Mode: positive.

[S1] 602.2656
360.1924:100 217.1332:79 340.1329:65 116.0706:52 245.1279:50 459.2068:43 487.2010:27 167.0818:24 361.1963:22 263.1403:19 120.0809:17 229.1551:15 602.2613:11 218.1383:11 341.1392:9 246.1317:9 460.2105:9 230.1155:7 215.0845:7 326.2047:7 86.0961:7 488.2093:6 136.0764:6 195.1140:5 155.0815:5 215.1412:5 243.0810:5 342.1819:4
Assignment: Ion C29H40N5O7S+, likely [M+H]+ of C29H39N5O7S; structure open. Class: Polypeptides. Eluted at 2.8 min.
Peaks:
  86.0961: C5H12N+
  116.0706: C5H10NO2+
  136.0764: C8H10NO+
  155.0815: C7H11N2O2+
  167.0818: C8H11N2O2+
  217.1332: C13H17N2O+
  229.1551: C11H21N2O3+
  243.0810: C18H11O+
  245.1279: C14H17N2O2+
  340.1329: C15H22N3O4S+
  487.2010: C24H31N4O5S+
  602.2613: C29H40N5O7S+ (precursor)
Structure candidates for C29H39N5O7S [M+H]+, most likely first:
  0.21 CSCCC(NC(=O)C1CCC(=O)N1)C(=O)N1CCCC1C(=O)NC(Cc1ccccc1)C(=O)N1CCCC1C(=O)O (in silico)
  0.79 none of these

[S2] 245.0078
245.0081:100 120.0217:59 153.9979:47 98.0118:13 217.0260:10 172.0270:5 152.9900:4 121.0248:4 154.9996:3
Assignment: No confident match or formula. Eluted at 2.6 min.

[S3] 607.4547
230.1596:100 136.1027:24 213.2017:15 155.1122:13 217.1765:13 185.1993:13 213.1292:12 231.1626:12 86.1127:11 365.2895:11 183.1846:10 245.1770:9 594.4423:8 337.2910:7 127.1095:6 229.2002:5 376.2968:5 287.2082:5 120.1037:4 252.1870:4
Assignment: Unknown. Eluted at 2.8 min.

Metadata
Source given for the study: Homo sapiens
Mass spectrometer: maXis
This injection: setting: anaerobic; method: C18 reverse phase, positive ESI, maXis Impact HD; extract: SPE, 100% methanol elution; medium: tryptic soy broth; strain: Bacteroides finegoldii CL09T03C10; material: culture supernatant
Dataset: HMP cultures full set
Accession: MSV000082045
